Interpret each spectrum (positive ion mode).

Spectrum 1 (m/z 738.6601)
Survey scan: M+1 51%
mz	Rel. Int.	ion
57.0700	854	C4H9+
71.0854	401	C5H11+
81.0697	460	C6H9+
83.0851	349	C6H11+
95.0851	656	C7H11+
109.1010	362	C8H13+
439.3763	447	C27H51O4+
465.3926	999	C29H53O4+
523.4691	452	C33H63O4+
577.5146	502
Interpretation: Lipid: TG 42:1 (C45H84O6, [M+NH4]+). Sum composition; the individual chains are not resolved. Elutes at 23.7 min. Collision energy 30.

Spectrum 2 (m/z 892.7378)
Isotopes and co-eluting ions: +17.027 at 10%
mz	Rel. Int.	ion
67.0541	475	C5H7+
69.0697	471	C5H9+
81.0698	799	C6H9+
83.0852	642	C6H11+
93.0696	417	C7H9+
95.0855	568	C7H11+
97.1013	379	C7H13+
121.1007	656	C9H13+
135.1167	412	C10H15+
547.4705	999	C35H63O4+
Interpretation: [M+NH4]+ of TG 54:8, C57H94O6 (rule-based lipid annotation). Elutes at 23.7 min. Collision energy 30.

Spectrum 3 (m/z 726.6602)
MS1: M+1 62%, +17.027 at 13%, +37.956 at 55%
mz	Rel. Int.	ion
57.0700	934	C4H9+
71.0855	822	C5H11+
81.0697	514	C6H9+
85.1006	628	C6H13+
92.0107	565
95.0853	999	C7H11+
109.1010	671	C8H13+
453.3905	596
467.4112	593
481.4243	877	C30H57O4+
Interpretation: Tentative composition C44H88NO6+. Elutes at 23.7 min. Collision energy 30.

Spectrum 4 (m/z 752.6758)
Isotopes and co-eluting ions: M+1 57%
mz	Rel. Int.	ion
57.0701	431	C4H9+
81.0698	650	C6H9+
83.0853	458	C6H11+
95.0852	999	C7H11+
97.1010	295	C7H13+
109.1009	451	C8H13+
479.4086	460	C30H55O4+
481.4240	634	C30H57O4+
493.4229	385	C31H57O4+
549.4855	347	C35H65O4+
Interpretation: triacylglycerol; TG 43:1; C46H86O6; [M+NH4]+. Elutes at 23.7 min. Collision energy 30.

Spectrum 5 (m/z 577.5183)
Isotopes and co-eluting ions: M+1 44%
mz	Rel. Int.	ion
57.0701	742	C4H9+
67.0543	378	C5H7+
69.0699	399	C5H9+
71.0854	366	C5H11+
81.0699	437	C6H9+
83.0852	575	C6H11+
93.0366	381
95.0856	799	C7H11+
97.1014	587	C7H13+
577.5161	999	precursor
Interpretation: Ion formula C37H69O4+; adduct and structure open. Likely class: Glycerolipids. (p = 1.00). Elutes at 23.7 min. Collision energy 30.

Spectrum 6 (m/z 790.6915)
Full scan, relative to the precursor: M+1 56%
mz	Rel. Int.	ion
67.0541	437	C5H7+
69.0698	612	C5H9+
81.0697	737	C6H9+
83.0852	503	C6H11+
95.0852	779	C7H11+
121.1009	577	C9H13+
135.1165	426	C10H15+
519.4379	999	C33H59O4+
521.4538	405	C33H61O4+
547.4699	702	C35H63O4+
Interpretation: Lipid: TG 46:3 (C49H88O6, [M+NH4]+). Sum composition; the individual chains are not resolved. Elutes at 23.7 min. Collision energy 30.

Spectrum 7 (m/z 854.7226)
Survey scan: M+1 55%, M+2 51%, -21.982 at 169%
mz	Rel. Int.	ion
67.0541	561	C5H7+
81.0698	985	C6H9+
83.0852	634	C6H11+
93.0698	447	C7H9+
95.0852	999	C7H11+
97.1013	524	C7H13+
109.1013	661	C8H13+
121.1006	607	C9H13+
135.1167	478	C10H15+
533.4554	598	C34H61O4+
Interpretation: Ion formula C54H96NO6+; adduct and structure open. Likely class: Glycerolipids. (p = 0.99). Elutes at 23.7 min. Collision energy 30.

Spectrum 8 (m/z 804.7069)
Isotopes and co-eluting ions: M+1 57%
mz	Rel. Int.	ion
67.0542	184	C5H7+
69.0699	232	C5H9+
81.0696	331	C6H9+
83.0853	246	C6H11+
95.0853	290	C7H11+
97.1011	216	C7H13+
121.1011	305	C9H13+
135.1168	244	C10H15+
533.4557	999	C34H61O4+
547.4688	471	C35H63O4+
Interpretation: [M+NH4]+ of TG 47:3, C50H90O6 (rule-based lipid annotation). Only the total of carbons and double bonds is known. Elutes at 23.8 min. Collision energy 30.

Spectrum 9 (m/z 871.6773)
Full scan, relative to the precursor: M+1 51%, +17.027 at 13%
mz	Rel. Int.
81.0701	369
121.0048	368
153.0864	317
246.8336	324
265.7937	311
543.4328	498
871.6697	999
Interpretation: Unknown. Elutes at 23.8 min. Collision energy 30.

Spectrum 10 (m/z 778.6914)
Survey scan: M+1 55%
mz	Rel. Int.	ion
57.0700	260	C4H9+
69.0698	276	C5H9+
81.0698	409	C6H9+
83.0852	277	C6H11+
95.0852	464	C7H11+
97.1009	272	C7H13+
109.1008	246	C8H13+
121.1009	268	C9H13+
507.4394	999	C32H59O4+
547.4694	286	C35H63O4+
Interpretation: Level 3: TG 45:2 | C48H88O6 | [M+NH4]+. Elutes at 23.8 min. Collision energy 30.

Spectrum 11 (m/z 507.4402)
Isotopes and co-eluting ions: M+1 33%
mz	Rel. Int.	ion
57.0700	814	C4H9+
67.0541	453	C5H7+
69.0699	437	C5H9+
71.0854	643	C5H11+
81.0698	693	C6H9+
83.0853	505	C6H11+
95.0852	999	C7H11+
97.1008	470	C7H13+
109.1008	578	C8H13+
507.4397	731	precursor
Interpretation: Ion formula C32H59O4+; adduct and structure open. May be an in-source fragment. (p = 0.98). Elutes at 23.8 min. Collision energy 30.

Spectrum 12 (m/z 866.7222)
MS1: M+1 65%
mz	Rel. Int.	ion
67.0542	335
69.0698	320
71.0855	323
81.0696	545
83.0853	278
93.0696	275	C7H9+
95.0853	700	C7H11+
109.1011	371	C8H13+
121.1011	357	C9H13+
521.4561	999	C33H61O4+
Interpretation: Level 3: C55H92O6 | [M+NH4]+ | TG 52:7 or isomer. Compound class: triacylglycerol. Elutes at 23.8 min. Collision energy 30.

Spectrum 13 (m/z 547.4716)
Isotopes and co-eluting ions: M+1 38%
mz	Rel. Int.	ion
67.0542	487	C5H7+
69.0698	699	C5H9+
81.0698	999	C6H9+
83.0852	816	C6H11+
95.0852	821	C7H11+
97.1008	556	C7H13+
109.1012	436	C8H13+
121.1008	713	C9H13+
135.1166	654	C10H15+
547.4689	685	precursor
Interpretation: Ion formula C35H63O4+; adduct and structure open. Likely class: Glycerolipids. (p = 0.99). Elutes at 23.8 min. Collision energy 30.

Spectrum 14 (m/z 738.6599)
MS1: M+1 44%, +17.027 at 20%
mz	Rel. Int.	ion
57.0699	431	C4H9+
67.0542	217	C5H7+
71.0854	405	C5H11+
81.0698	341	C6H9+
85.1009	281	C6H13+
95.0853	459	C7H11+
109.1009	276	C8H13+
135.1166	368	C10H15+
465.3921	999	C29H53O4+
551.5016	485	C35H67O4+ loss of C10H21NO2
Interpretation: Level 3: TG 42:1 | C45H84O6 | [M+NH4]+. Elutes at 23.8 min. Collision energy 30.

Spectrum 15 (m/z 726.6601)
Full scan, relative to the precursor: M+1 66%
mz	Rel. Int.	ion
57.0700	627	C4H9+
71.0853	598	C5H11+
81.0696	484	C6H9+
85.1012	511	C6H13+
95.0853	839	C7H11+
109.1011	452	C8H13+
453.3940	375	C28H53O4+
467.4072	619	C29H55O4+
481.4243	999	C30H57O4+
509.4530	619
Interpretation: Level 3: TG 41:0 | C44H84O6 | [M+NH4]+. Sum composition; the individual chains are not resolved. Elutes at 23.8 min. Collision energy 30.

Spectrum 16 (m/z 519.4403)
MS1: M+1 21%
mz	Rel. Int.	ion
67.0542	679	C5H7+
69.0698	788	C5H9+
81.0697	979	C6H9+
83.0852	824	C6H11+
95.0853	901	C7H11+
97.1013	435	C7H13+
109.1012	618	C8H13+
121.1006	767	C9H13+
135.1170	651	C10H15+
519.4407	999	precursor
Interpretation: Ion formula C33H59O4+; adduct and structure open. (p = 0.93). Elutes at 23.8 min. Collision energy 30.

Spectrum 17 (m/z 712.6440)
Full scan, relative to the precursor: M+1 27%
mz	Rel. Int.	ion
57.0701	532	C4H9+
71.0855	880	C5H11+
81.0697	227	C6H9+
85.1010	257	C6H13+
92.0094	508
95.0853	371	C7H11+
99.0802	678	C6H11O+
411.3437	892
439.3781	999	C27H51O4+
579.5328	725	C37H71O4+ loss of C6H15NO2
Interpretation: [M+NH4]+ of TG 40:0, C43H82O6 (rule-based lipid annotation). Elutes at 23.8 min. Collision energy 30.

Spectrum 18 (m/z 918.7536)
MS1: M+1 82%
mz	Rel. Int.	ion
67.0539	622	C5H7+
81.0697	905	C6H9+
91.0536	430	C7H7+
93.0695	707	C7H9+
95.0852	999	C7H11+
107.0850	411	C8H11+
109.1013	344	C8H13+
560.1049	381
573.4827	605
621.4842	476	C41H65O4+
Interpretation: Ion C59H100NO6+, likely [M+NH4]+ of C59H96O6; structure open. Likely class: Glycerolipids. (p = 0.99). Elutes at 23.8 min. Collision energy 30.

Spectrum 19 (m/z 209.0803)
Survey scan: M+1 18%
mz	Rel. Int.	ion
149.0230	999	C8H5O3+ loss of C3H8O
Interpretation: Ion C11H13O4+, likely [M+H]+ of C11H12O4; structure open. Likely class: Benzene and substituted derivatives. (p = 1.00). Elutes at 23.8 min. Collision energy 30.
Structure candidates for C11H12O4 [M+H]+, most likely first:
- 2-propoxycarbonylbenzoic acid, CCCOC(=O)c1ccccc1C(=O)O (0.27)
- something else (0.73)

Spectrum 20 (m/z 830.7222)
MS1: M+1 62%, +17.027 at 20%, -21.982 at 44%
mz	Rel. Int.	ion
67.0541	654	C5H7+
69.0698	608	C5H9+
81.0698	977	C6H9+
83.0852	545	C6H11+
95.0852	977	C7H11+
109.1009	770	C8H13+
121.1009	552	C9H13+
533.4568	898	C34H61O4+
559.4711	999	C36H63O4+
573.4843	677	C37H65O4+
Interpretation: triacylglycerol; TG 49:4; C52H92O6; [M+NH4]+. Elutes at 23.9 min. Collision energy 30.

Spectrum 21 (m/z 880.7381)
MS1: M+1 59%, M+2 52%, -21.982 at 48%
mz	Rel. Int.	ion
67.0541	392	C5H7+
81.0697	666	C6H9+
83.0852	386	C6H11+
91.0543	434	C7H7+
93.0697	409	C7H9+
95.0852	919	C7H11+
105.0697	406	C8H9+
121.1005	524	C9H13+
325.2747	390	C23H35N+•
561.4865	999	C36H65O4+
Interpretation: Ion formula C56H98NO6+; adduct and structure open. Likely class: Glycerolipids. (p = 0.99). Elutes at 23.9 min. Collision energy 30.

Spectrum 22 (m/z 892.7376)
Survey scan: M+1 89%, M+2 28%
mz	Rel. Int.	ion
67.0541	540	C5H7+
81.0698	911	C6H9+
83.0852	509	C6H11+
92.0098	999
95.0853	720	C7H11+
107.0854	559	C8H11+
109.1009	464	C8H13+
121.1010	878	C9H13+
135.1167	641	C10H15+
547.4695	754	C35H63O4+
Interpretation: Lipid: TG 54:8 (C57H94O6, [M+NH4]+). Elutes at 23.9 min. Collision energy 30.

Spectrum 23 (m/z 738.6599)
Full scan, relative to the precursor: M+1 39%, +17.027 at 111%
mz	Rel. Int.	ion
57.0698	740	C4H9+
69.0697	405	C5H9+
71.0854	551	C5H11+
81.0695	427	C6H9+
95.0856	483	C7H11+
109.1009	407	C8H13+
135.1167	339	C10H15+
465.3947	999
467.4076	356	C29H55O4+
551.5037	886	C35H67O4+ loss of C10H21NO2
Interpretation: Lipid: TG 42:1 (C45H84O6, [M+NH4]+). Elutes at 23.9 min. Collision energy 30.

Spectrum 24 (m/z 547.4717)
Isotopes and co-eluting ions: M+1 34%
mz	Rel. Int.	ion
67.0541	587	C5H7+
69.0695	857	C5H9+
81.0697	654	C6H9+
83.0854	622	C6H11+
95.0853	999	C7H11+
97.1009	569	C7H13+
109.1004	354	C8H13+
121.1011	783	C9H13+
135.1167	490	C10H15+
547.4738	802	precursor
Interpretation: Ion formula C35H63O4+; adduct and structure open. Likely class: Glycerolipids. (p = 0.97). Elutes at 23.9 min. Collision energy 30.

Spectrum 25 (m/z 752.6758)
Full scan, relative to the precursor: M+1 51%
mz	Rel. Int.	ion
57.0700	714	C4H9+
71.0854	673	C5H11+
81.0696	666	C6H9+
83.0854	446	C6H11+
85.1010	423	C6H13+
95.0853	999	C7H11+
109.1010	460	C8H13+
479.4099	854	C30H55O4+
481.4237	509	C30H57O4+
493.4242	624	C31H57O4+
Interpretation: Lipid: TG 43:1 (C46H86O6, [M+NH4]+). Only the total of carbons and double bonds is known. Elutes at 23.9 min. Collision energy 30.

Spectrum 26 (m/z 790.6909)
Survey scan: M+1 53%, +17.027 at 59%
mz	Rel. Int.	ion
57.0700	486	C4H9+
67.0540	466	C5H7+
69.0698	444	C5H9+
81.0697	707	C6H9+
83.0854	446	C6H11+
95.0851	899	C7H11+
109.1011	543	C8H13+
519.4384	524	C33H59O4+
521.4531	573
549.4859	999	C35H65O4+
Interpretation: Lipid: TG 46:3 (C49H88O6, [M+NH4]+). Elutes at 23.9 min. Collision energy 30.

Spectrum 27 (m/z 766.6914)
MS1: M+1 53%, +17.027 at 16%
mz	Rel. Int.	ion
57.0700	619	C4H9+
81.0698	492	C6H9+
92.0076	417
95.0852	874	C7H11+
109.1009	458	C8H13+
493.4250	522	C31H57O4+
495.4390	999	C31H59O4+
507.4386	465	C32H59O4+
521.4526	513
535.4709	410	C34H63O4+
Interpretation: Ion formula C47H92NO6+; adduct and structure open. Likely class: Glycerolipids. (p = 1.00). Elutes at 23.9 min. Collision energy 30.

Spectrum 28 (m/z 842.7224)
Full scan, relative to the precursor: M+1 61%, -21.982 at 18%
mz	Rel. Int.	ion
69.0698	523	C5H9+
81.0698	899	C6H9+
83.0851	590	C6H11+
93.0698	606	C7H9+
95.0852	999	C7H11+
121.1009	791	C9H13+
135.1165	576	C10H15+
311.2575	620	C19H35O3+
521.4537	660	C33H61O4+
547.4695	695	C35H63O4+
Interpretation: Lipid: TG 50:5 (C53H92O6, [M+NH4]+). Elutes at 24.0 min. Collision energy 30.

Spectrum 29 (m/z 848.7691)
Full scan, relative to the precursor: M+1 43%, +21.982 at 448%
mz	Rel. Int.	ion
60.0809	32
71.0854	47	C5H11+
74.0962	157
88.1117	999
92.0085	54
Interpretation: Ion formula C53H102NO6+; adduct and structure open. Likely class: Glycerolipids. (p = 0.95). Elutes at 24.0 min. Collision energy 30.

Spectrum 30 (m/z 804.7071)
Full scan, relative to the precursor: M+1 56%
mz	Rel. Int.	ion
67.0541	575	C5H7+
69.0697	605	C5H9+
81.0698	880	C6H9+
83.0854	495	C6H11+
95.0852	999	C7H11+
109.1009	565	C8H13+
121.1010	623	C9H13+
135.1166	500	C10H15+
533.4563	818	C34H61O4+
535.4723	592	C34H63O4+
Interpretation: Lipid: TG 47:3 (C50H90O6, [M+NH4]+). Sum composition; the individual chains are not resolved. Elutes at 24.0 min. Collision energy 30.

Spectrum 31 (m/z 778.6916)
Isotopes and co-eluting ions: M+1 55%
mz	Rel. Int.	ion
57.0700	562	C4H9+
81.0698	800	C6H9+
83.0852	625	C6H11+
95.0852	999	C7H11+
109.1009	617	C8H13+
121.1010	657	C9H13+
505.4228	530	C32H57O4+
507.4394	716	C32H59O4+
535.4722	673	C34H63O4+
563.5041	639
Interpretation: triacylglycerol; TG 45:2; C48H88O6; [M+NH4]+. Elutes at 24.0 min. Collision energy 30.

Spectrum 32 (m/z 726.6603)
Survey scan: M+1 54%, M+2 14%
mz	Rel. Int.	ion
57.0700	952	C4H9+
71.0854	605	C5H11+
81.0698	359	C6H9+
85.1011	292	C6H13+
95.0852	395	C7H11+
109.1010	311	C8H13+
127.1117	321	C8H15O+
439.3775	481	C27H51O4+
453.3936	999	C28H53O4+
565.5191	389	C36H69O4+ loss of C8H19NO2
Interpretation: triacylglycerol; TG 41:0; C44H84O6; [M+NH4]+. Only the total of carbons and double bonds is known. Elutes at 24.0 min. Collision energy 30.

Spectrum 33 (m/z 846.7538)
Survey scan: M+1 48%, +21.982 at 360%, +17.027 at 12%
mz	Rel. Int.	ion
60.0809	999
92.0072	286
92.0132	223
130.9270	118
135.1161	104	C10H15+
268.2975	109
393.6843	103
471.3075	109
830.8919	129
840.7803	126
Interpretation: Ion formula C53H100NO6+; adduct and structure open. (p = 0.94). Elutes at 24.0 min. Collision energy 30.

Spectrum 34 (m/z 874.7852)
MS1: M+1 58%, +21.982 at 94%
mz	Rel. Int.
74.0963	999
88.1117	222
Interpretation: Ion formula C55H104NO6+; adduct and structure open. (p = 0.90). Elutes at 24.0 min. Collision energy 30.

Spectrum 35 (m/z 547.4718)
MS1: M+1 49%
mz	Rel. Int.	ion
55.0544	372	C4H7+
67.0541	558	C5H7+
69.0698	897	C5H9+
81.0698	999	C6H9+
83.0852	734	C6H11+
95.0852	847	C7H11+
97.1010	568	C7H13+
121.1009	651	C9H13+
135.1165	569	C10H15+
547.4704	775	precursor
Interpretation: Ion formula C35H63O4+; adduct and structure open. Likely class: Glycerolipids. (p = 0.99). Elutes at 24.0 min. Collision energy 30.

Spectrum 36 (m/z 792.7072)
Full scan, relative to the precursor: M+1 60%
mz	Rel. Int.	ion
57.0700	235	C4H9+
69.0698	306	C5H9+
81.0698	389	C6H9+
83.0852	274	C6H11+
95.0852	447	C7H11+
109.1009	248	C8H13+
121.1009	227	C9H13+
521.4534	559	C33H61O4+
522.4591	999
548.4737	484
Interpretation: triacylglycerol; TG 46:2; C49H90O6; [M+NH4]+. Elutes at 24.0 min. Collision energy 30.

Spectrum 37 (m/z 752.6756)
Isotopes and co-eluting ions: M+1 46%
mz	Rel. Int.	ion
57.0700	677	C4H9+
71.0854	635	C5H11+
81.0698	519	C6H9+
83.0853	376	C6H11+
85.1009	386	C6H13+
95.0852	706	C7H11+
109.1008	377	C8H13+
479.4083	726	C30H55O4+
493.4215	537
537.4872	999	C34H65O4+
Interpretation: Level 3: TG 43:1 | C46H86O6 | [M+NH4]+. Elutes at 24.0 min. Collision energy 30.

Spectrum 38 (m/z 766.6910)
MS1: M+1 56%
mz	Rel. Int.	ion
57.0700	683	C4H9+
69.0697	425	C5H9+
71.0855	581	C5H11+
81.0697	701	C6H9+
83.0852	464	C6H11+
95.0852	999	C7H11+
109.1010	750	C8H13+
493.4226	779	C31H57O4+
495.4384	849	C31H59O4+
521.4532	818	C33H61O4+
Interpretation: triacylglycerol; TG 44:1; C47H88O6; [M+NH4]+. Sum composition; the individual chains are not resolved. Elutes at 24.0 min. Collision energy 30.

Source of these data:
Organism or sample type: Mus musculus
MS platform: Thermo Q Exactive Orbitrap
Preparation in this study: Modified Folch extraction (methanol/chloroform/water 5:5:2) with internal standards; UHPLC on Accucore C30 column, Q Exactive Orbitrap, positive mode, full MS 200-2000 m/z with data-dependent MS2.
Sample: time: 96 h; material: differentiated adipocytes (cultured cells); genotype: wild type; strain: 3T3-L1; dose: 100 uM; treatment: even-chain fatty acid mix (FA 16:0, FA 16:1(9Z))
Project: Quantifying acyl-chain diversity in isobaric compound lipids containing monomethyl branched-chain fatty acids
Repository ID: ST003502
